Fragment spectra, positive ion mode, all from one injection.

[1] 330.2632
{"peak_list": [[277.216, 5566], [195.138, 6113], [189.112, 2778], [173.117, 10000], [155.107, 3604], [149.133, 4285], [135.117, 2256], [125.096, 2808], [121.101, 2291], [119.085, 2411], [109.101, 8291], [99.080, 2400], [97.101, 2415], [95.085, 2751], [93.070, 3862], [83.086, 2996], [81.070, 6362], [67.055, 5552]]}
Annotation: Composition C18H36NO4+; not identified further. RT 4.4 min.
Annotated peaks: 67.055 = C5H7+; 81.070 = C6H9+; 83.086 = C6H11+; 93.070 = C7H9+; 95.085 = C7H11+; 97.101 = C7H13+; 99.080 = C6H11O+; 109.101 = C8H13+; 119.085 = C9H11+; 121.101 = C9H13+; 125.096 = C8H13O+; 135.117 = C10H15+; 149.133 = C11H17+; 155.107 = C9H15O2+; 173.117 = C9H17O3+; 189.112 = C9H17O4+; 277.216 = C18H29O2+ loss of 2 H2O + NH3

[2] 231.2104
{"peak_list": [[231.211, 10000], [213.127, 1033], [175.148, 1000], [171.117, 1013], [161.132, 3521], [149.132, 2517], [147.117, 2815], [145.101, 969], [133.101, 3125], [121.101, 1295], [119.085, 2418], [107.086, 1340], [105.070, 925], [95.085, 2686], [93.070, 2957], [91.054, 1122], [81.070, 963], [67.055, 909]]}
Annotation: Composition C17H27+; not identified further. RT 4.4 min.
Annotated peaks: 67.055 = C5H7+; 81.070 = C6H9+; 91.054 = C7H7+; 93.070 = C7H9+; 95.085 = C7H11+; 105.070 = C8H9+; 107.086 = C8H11+; 119.085 = C9H11+; 121.101 = C9H13+; 133.101 = C10H13+ loss of C7H14; 145.101 = C11H13+ loss of C6H14; 147.117 = C11H15+ loss of C6H12; 149.132 = C11H17+ loss of C6H10; 161.132 = C12H17+ loss of C5H10; 175.148 = C13H19+ loss of C4H8; 231.211 = C17H27+ precursor

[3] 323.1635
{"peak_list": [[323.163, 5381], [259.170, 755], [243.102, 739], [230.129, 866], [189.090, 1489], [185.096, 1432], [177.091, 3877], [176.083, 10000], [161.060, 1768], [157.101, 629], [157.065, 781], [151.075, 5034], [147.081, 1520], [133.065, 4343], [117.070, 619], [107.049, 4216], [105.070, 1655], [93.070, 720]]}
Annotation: The ion is best explained as C21H23O3+. RT 5.7 min.
Annotated peaks: 93.070 = C7H9+; 105.070 = C8H9+; 107.049 = C7H7O+; 117.070 = C9H9+; 133.065 = C9H9O+; 147.081 = C10H11O+; 151.075 = C9H11O2+; 157.065 = C11H9O+; 157.101 = C12H13+; 161.060 = C10H9O2+; 176.083 = C11H12O2+•; 177.091 = C11H13O2+; 185.096 = C13H13O+; 189.090 = C12H13O2+; 243.102 = C15H15O3+ loss of C6H8; 323.163 = C21H23O3+ precursor

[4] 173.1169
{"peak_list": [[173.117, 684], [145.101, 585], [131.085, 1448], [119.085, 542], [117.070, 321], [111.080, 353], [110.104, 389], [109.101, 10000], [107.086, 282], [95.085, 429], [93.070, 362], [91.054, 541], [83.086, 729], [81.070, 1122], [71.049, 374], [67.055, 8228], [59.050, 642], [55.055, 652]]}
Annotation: Composition C9H17O3+; not identified further. RT 5.6 min.
Annotated peaks: 55.055 = C4H7+; 59.050 = C3H7O+; 67.055 = C5H7+; 81.070 = C6H9+ loss of C3H8O3; 83.086 = C6H11+ loss of C3H6O3; 91.054 = C7H7+ loss of C2H10O3; 95.085 = C7H11+ loss of C2H6O3; 109.101 = C8H13+ loss of CH2O2 + H2O; 119.085 = C9H11+ loss of 3 H2O; 173.117 = C9H17O3+ precursor

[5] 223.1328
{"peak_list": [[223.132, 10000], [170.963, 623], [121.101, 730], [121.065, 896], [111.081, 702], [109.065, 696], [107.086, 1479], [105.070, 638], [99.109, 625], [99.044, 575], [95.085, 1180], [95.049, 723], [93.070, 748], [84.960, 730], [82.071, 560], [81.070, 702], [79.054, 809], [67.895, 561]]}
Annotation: Composition C13H19O3+; not identified further. RT 4.9 min.
Chance of each structure for C13H18O3 [M+H]+: CC(=O)OC1CCCC2=CC(=O)CCC21C (0.06); C=C1CC2(C)C(=O)CCCC23OCCC1O3 (0.04); other (0.90)
Annotated peaks: 79.054 = C6H7+; 81.070 = C6H9+; 93.070 = C7H9+; 95.049 = C6H7O+; 95.085 = C7H11+; 99.044 = C5H7O2+; 105.070 = C8H9+; 107.086 = C8H11+; 109.065 = C7H9O+; 111.081 = C7H11O+; 121.065 = C8H9O+; 121.101 = C9H13+; 223.132 = C13H19O3+ precursor

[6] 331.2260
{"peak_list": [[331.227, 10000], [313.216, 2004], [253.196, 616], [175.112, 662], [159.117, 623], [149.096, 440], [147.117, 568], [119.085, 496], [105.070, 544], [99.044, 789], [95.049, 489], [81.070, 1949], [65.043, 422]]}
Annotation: Composition C21H31O3+; not identified further. RT 4.6 min.
Annotated peaks: 81.070 = C6H9+; 95.049 = C6H7O+; 99.044 = C5H7O2+; 105.070 = C8H9+; 119.085 = C9H11+; 147.117 = C11H15+; 149.096 = C10H13O+; 159.117 = C12H15+; 175.112 = C12H15O+; 253.196 = C19H25+ loss of C2H6O3; 313.216 = C21H29O2+ loss of H2O; 331.227 = C21H31O3+ precursor

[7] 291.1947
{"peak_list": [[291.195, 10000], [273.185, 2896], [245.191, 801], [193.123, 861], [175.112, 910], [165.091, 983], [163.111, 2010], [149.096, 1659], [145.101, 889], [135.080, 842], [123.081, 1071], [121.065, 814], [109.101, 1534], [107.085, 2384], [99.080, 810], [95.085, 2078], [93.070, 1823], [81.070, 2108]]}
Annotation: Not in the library, but it fragments like FA 18:4 offset by +13.9793 = +O -H2. 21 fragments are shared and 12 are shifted. Formula C18H26O3, [M+H]+. Treat the relationship as a lead only. RT 4.6 min.
Annotated peaks: 81.070 = C6H9+; 93.070 = C7H9+; 95.085 = C7H11+; 99.080 = C6H11O+; 107.085 = C8H11+; 109.101 = C8H13+; 121.065 = C8H9O+; 123.081 = C8H11O+; 135.080 = C9H11O+; 145.101 = C11H13+; 149.096 = C10H13O+; 163.111 = C11H15O+; 165.091 = C10H13O2+; 175.112 = C12H15O+; 193.123 = C12H17O2+ loss of C6H10O; 273.185 = C18H25O2+ loss of H2O; 291.195 = C18H27O3+ precursor

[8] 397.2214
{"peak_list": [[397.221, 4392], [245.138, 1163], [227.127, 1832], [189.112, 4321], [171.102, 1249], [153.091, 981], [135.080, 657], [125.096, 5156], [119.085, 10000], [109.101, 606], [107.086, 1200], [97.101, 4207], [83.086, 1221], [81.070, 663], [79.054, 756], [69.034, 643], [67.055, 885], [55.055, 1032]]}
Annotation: Tentative composition C21H33O7+. This ion alone may not settle the call. RT 5.6 min.
Annotated peaks: 55.055 = C4H7+; 67.055 = C5H7+; 69.034 = C4H5O+; 79.054 = C6H7+; 81.070 = C6H9+; 83.086 = C6H11+; 97.101 = C7H13+; 107.086 = C8H11+; 109.101 = C8H13+; 119.085 = C9H11+; 125.096 = C8H13O+; 135.080 = C9H11O+; 153.091 = C9H13O2+; 171.102 = C9H15O3+; 189.112 = C9H17O4+; 227.127 = C12H19O4+; 245.138 = C12H21O5+; 397.221 = C21H33O7+ precursor

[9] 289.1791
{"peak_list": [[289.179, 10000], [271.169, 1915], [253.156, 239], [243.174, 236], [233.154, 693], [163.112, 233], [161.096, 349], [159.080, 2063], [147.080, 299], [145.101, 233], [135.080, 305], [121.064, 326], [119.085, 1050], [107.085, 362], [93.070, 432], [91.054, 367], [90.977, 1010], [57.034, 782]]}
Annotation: Composition C18H25O3+; not identified further. RT 5.2 min.
Annotated peaks: 57.034 = C3H5O+; 91.054 = C7H7+; 93.070 = C7H9+; 107.085 = C8H11+; 119.085 = C9H11+; 121.064 = C8H9O+; 135.080 = C9H11O+; 145.101 = C11H13+; 147.080 = C10H11O+; 159.080 = C11H11O+; 161.096 = C11H13O+; 163.112 = C11H15O+; 233.154 = C15H21O2+ loss of C3H4O; 243.174 = C17H23O+ loss of CH2O2; 271.169 = C18H23O2+ loss of H2O; 289.179 = C18H25O3+ precursor

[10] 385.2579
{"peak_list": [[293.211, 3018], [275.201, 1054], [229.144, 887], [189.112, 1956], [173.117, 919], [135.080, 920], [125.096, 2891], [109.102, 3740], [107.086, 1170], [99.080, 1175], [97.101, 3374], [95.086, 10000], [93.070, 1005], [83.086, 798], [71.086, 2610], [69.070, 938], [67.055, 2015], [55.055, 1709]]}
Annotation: Tentative composition C21H37O6+. RT 4.5 min.
Annotated peaks: 55.055 = C4H7+; 67.055 = C5H7+; 69.070 = C5H9+; 71.086 = C5H11+; 83.086 = C6H11+; 93.070 = C7H9+; 95.086 = C7H11+; 97.101 = C7H13+; 99.080 = C6H11O+; 107.086 = C8H11+; 109.102 = C8H13+; 125.096 = C8H13O+; 135.080 = C9H11O+; 173.117 = C9H17O3+; 189.112 = C9H17O4+; 229.144 = C12H21O4+; 275.201 = C18H27O2+; 293.211 = C18H29O3+ loss of C3H8O3

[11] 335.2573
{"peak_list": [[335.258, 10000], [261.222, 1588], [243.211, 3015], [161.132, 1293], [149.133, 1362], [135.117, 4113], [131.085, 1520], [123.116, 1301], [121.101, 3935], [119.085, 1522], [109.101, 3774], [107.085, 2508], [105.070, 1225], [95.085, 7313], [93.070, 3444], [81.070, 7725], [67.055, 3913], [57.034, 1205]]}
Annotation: Composition C21H35O3+; not identified further. RT 5.9 min.
Annotated peaks: 57.034 = C3H5O+; 67.055 = C5H7+; 81.070 = C6H9+; 93.070 = C7H9+; 95.085 = C7H11+; 105.070 = C8H9+; 107.085 = C8H11+; 109.101 = C8H13+; 119.085 = C9H11+; 121.101 = C9H13+; 123.116 = C9H15+; 131.085 = C10H11+; 135.117 = C10H15+; 149.133 = C11H17+; 161.132 = C12H17+; 243.211 = C18H27+ loss of C3H8O3; 261.222 = C18H29O+ loss of C3H6O2; 335.258 = C21H35O3+ precursor

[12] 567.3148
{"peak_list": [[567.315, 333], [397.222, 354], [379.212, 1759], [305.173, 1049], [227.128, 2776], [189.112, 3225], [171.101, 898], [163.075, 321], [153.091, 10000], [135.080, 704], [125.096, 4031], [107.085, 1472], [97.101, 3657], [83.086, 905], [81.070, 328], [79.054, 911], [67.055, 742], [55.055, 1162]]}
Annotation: Tentative composition C30H47O10+. This ion alone may not settle the call. RT 5.6 min.
Annotated peaks: 55.055 = C4H7+; 67.055 = C5H7+; 79.054 = C6H7+; 83.086 = C6H11+; 97.101 = C7H13+; 107.085 = C8H11+; 125.096 = C8H13O+; 135.080 = C9H11O+; 153.091 = C9H13O2+; 171.101 = C9H15O3+; 189.112 = C9H17O4+; 227.128 = C12H19O4+; 379.212 = C21H31O6+; 567.315 = C30H47O10+ precursor

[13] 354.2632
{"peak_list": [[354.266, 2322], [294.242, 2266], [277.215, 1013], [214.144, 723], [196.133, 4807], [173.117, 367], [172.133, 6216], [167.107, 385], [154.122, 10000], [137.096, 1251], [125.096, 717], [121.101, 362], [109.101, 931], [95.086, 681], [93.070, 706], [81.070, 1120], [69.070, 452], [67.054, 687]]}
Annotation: Composition C20H36NO4+; not identified further. RT 5.6 min.
Annotated peaks: 67.054 = C5H7+; 69.070 = C5H9+; 81.070 = C6H9+; 93.070 = C7H9+; 95.086 = C7H11+; 109.101 = C8H13+; 125.096 = C8H13O+; 137.096 = C9H13O+; 154.122 = C9H16NO+; 172.133 = C9H18NO2+; 196.133 = C11H18NO2+; 214.144 = C11H20NO3+; 277.215 = C18H29O2+ loss of C2H7NO2; 294.242 = C18H32NO2+ loss of C2H4O2; 354.266 = C20H36NO4+ precursor

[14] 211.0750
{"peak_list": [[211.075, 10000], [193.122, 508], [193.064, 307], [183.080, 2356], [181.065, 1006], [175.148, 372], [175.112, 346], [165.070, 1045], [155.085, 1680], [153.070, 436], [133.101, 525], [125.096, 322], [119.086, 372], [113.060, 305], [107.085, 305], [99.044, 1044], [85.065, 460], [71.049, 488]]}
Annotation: Composition C14H11O2+; not identified further. RT 4.9 min.
Annotated peaks: 153.070 = C12H9+ loss of C2H2O2; 155.085 = C12H11+ loss of C2O2; 165.070 = C13H9+ loss of CH2O2; 181.065 = C13H9O+ loss of CH2O; 183.080 = C13H11O+ loss of CO; 193.064 = C14H9O+ loss of H2O; 211.075 = C14H11O2+ precursor

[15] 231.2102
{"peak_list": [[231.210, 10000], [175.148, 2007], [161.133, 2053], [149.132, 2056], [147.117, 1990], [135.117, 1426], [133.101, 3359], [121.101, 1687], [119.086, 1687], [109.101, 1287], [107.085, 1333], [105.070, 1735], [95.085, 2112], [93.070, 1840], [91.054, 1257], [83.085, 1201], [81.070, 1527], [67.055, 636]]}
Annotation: Composition C17H27+; not identified further. RT 5.6 min.
Annotated peaks: 67.055 = C5H7+; 81.070 = C6H9+; 83.085 = C6H11+; 91.054 = C7H7+; 93.070 = C7H9+; 95.085 = C7H11+; 105.070 = C8H9+; 107.085 = C8H11+; 109.101 = C8H13+; 119.086 = C9H11+; 121.101 = C9H13+; 133.101 = C10H13+ loss of C7H14; 135.117 = C10H15+ loss of C7H12; 147.117 = C11H15+ loss of C6H12; 149.132 = C11H17+ loss of C6H10; 161.133 = C12H17+ loss of C5H10; 175.148 = C13H19+ loss of C4H8; 231.210 = C17H27+ precursor

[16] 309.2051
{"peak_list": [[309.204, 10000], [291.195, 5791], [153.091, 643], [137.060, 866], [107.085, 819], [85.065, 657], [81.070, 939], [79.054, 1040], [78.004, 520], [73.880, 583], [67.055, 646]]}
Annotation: Composition C18H29O4+; not identified further. RT 5.3 min.
Annotated peaks: 67.055 = C5H7+; 79.054 = C6H7+; 81.070 = C6H9+; 85.065 = C5H9O+; 107.085 = C8H11+; 137.060 = C8H9O2+; 153.091 = C9H13O2+; 291.195 = C18H27O3+ loss of H2O; 309.204 = C18H29O4+ precursor

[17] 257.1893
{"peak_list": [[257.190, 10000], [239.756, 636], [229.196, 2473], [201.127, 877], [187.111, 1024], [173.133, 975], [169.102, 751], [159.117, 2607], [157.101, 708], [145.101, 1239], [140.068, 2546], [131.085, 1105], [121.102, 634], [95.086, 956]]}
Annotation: Composition C18H25O+; not identified further. RT 5.3 min.
Annotated peaks: 95.086 = C7H11+; 121.102 = C9H13+; 131.085 = C10H11+; 145.101 = C11H13+; 157.101 = C12H13+; 159.117 = C12H15+ loss of C6H10O; 169.102 = C13H13+ loss of C5H12O; 173.133 = C13H17+ loss of C5H8O; 187.111 = C13H15O+ loss of C5H10; 201.127 = C14H17O+ loss of C4H8; 229.196 = C17H25+ loss of CO; 257.190 = C18H25O+ precursor

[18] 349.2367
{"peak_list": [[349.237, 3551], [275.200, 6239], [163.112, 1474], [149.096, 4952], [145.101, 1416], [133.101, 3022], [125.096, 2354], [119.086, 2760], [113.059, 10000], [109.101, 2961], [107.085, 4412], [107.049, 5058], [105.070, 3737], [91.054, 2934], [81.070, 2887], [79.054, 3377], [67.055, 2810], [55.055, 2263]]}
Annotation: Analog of FA 18:4;O; mass difference +56.0262, +C3H4O. (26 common, 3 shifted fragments) Likely C21H32O4, observed as [M+H]+. The link is tentative. RT 4.9 min.
Annotated peaks: 55.055 = C4H7+; 67.055 = C5H7+; 79.054 = C6H7+; 81.070 = C6H9+; 91.054 = C7H7+; 105.070 = C8H9+; 107.049 = C7H7O+; 107.085 = C8H11+; 109.101 = C8H13+; 119.086 = C9H11+; 125.096 = C8H13O+; 133.101 = C10H13+; 145.101 = C11H13+; 149.096 = C10H13O+; 163.112 = C11H15O+; 275.200 = C18H27O2+ loss of C3H6O2; 349.237 = C21H33O4+ precursor

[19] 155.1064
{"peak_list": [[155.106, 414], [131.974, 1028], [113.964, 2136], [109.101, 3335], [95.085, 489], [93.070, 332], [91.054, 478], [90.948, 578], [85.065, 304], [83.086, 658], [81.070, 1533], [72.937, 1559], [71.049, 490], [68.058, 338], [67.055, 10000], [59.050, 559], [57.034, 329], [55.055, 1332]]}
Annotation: Composition C9H15O2+; not identified further. RT 4.4 min.
Annotated peaks: 55.055 = C4H7+; 59.050 = C3H7O+ loss of C6H8O; 67.055 = C5H7+ loss of C4H8O2; 71.049 = C4H7O+ loss of C5H8O; 81.070 = C6H9+ loss of C3H6O2; 83.086 = C6H11+ loss of C3H4O2; 91.054 = C7H7+ loss of C2H8O2; 95.085 = C7H11+ loss of C2H4O2; 109.101 = C8H13+ loss of CH2O2; 155.106 = C9H15O2+ precursor

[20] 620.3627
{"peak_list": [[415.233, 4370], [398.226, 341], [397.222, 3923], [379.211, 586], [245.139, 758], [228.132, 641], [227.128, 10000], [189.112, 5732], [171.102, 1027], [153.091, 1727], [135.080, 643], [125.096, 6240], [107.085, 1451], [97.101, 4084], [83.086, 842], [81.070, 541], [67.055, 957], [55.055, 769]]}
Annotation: Tentative composition C30H54NO12+. RT 5.6 min.
Annotated peaks: 55.055 = C4H7+; 67.055 = C5H7+; 81.070 = C6H9+; 83.086 = C6H11+; 97.101 = C7H13+; 107.085 = C8H11+; 125.096 = C8H13O+; 135.080 = C9H11O+; 153.091 = C9H13O2+; 171.102 = C9H15O3+; 189.112 = C9H17O4+; 227.128 = C12H19O4+; 245.139 = C12H21O5+; 397.222 = C21H33O7+; 415.233 = C21H35O8+

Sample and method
Species: Homo sapiens
Mass spectrometer: Q Exactive
Preparation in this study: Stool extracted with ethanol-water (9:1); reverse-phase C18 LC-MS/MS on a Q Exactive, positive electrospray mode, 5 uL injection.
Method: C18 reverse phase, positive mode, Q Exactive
Extract: ethanol-water (9:1)
Time: visit 1
Material: stool
Treatment: sleep restriction/sleep loss
Dataset: ONR Primary - Stool
Tags: metabolomics, GNPS, Humans, Sleep
